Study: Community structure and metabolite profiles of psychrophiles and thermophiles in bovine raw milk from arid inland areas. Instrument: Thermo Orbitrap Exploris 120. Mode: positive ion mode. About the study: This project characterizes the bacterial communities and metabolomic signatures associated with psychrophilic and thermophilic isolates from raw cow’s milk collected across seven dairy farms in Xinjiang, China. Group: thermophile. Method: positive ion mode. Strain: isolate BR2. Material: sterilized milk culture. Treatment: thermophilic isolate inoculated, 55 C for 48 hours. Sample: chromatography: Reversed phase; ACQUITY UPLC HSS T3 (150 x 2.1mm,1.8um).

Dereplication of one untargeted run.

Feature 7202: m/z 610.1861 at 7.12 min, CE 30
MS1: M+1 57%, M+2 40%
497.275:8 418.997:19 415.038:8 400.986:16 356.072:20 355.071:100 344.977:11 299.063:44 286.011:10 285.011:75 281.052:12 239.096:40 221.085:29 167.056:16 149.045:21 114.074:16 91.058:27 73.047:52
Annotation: No annotation.

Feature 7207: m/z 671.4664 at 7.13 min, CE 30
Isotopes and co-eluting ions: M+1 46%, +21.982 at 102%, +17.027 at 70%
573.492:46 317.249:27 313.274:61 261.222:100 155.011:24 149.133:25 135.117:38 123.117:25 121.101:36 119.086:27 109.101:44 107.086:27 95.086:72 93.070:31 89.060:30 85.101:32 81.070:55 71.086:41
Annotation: Likely formula C37H67O8P ([M+H]+, ion C37H68O8P+). Class: Glycerophospholipids. Confidence 0.99.
Peaks: 71.086 = C5H11+; 81.070 = C6H9+; 85.101 = C6H13+; 93.070 = C7H9+; 95.086 = C7H11+; 107.086 = C8H11+; 109.101 = C8H13+; 119.086 = C9H11+; 121.101 = C9H13+; 123.117 = C9H15+; 135.117 = C10H15+; 149.133 = C11H17+; 155.011 = C3H8O5P+; 261.222 = C18H29O+; 313.274 = C19H37O3+; 317.249 = C21H33O2+

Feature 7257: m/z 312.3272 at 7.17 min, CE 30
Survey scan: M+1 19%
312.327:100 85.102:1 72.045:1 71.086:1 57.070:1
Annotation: Likely formula C20H41NO ([M+H]+, ion C20H42NO+). Confidence 0.96.
Peaks: 57.070 = C4H9+; 71.086 = C5H11+; 72.045 = C3H6NO+; 85.102 = C6H13+; 312.327 = C20H42NO+ precursor

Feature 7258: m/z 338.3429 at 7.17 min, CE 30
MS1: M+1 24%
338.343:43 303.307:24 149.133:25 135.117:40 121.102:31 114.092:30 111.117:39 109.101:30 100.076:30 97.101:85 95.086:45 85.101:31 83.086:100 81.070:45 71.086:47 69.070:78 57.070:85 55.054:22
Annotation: [M+H]+ of FA 22:1 amide, C22H43NO; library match, given at the level the spectrum supports.
Peaks: 55.054 = C4H7+; 57.070 = C4H9+; 69.070 = C5H9+; 71.086 = C5H11+; 81.070 = C6H9+; 83.086 = C6H11+; 85.101 = C6H13+; 95.086 = C7H11+; 97.101 = C7H13+; 100.076 = C5H10NO+; 109.101 = C8H13+; 111.117 = C8H15+; 114.092 = C6H12NO+; 121.102 = C9H13+; 135.117 = C10H15+; 149.133 = C11H17+ loss of C11H27NO; 338.343 = C22H44NO+ precursor

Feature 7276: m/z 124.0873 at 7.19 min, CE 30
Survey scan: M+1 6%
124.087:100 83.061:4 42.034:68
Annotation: Likely formula C6H9N3 ([M+H]+, ion C6H10N3+). Confidence 0.92.
Peaks: 42.034 = C2H4N+ loss of C4H6N2; 83.061 = C4H7N2+ loss of C2H3N; 124.087 = C6H10N3+ precursor
Structure candidates for C6H9N3 [M+H]+, most likely first: 2,4,6-trimethyl-1,3,5-triazine, Cc1nc(C)nc(C)n1: 43%; 3,3'-Iminobispropanenitrile, N#CCCNCCC#N: 10%; 2,5-dimethylpyrimidin-4-amine, Cc1ncc(C)c(N)n1: 3%; other: 44%
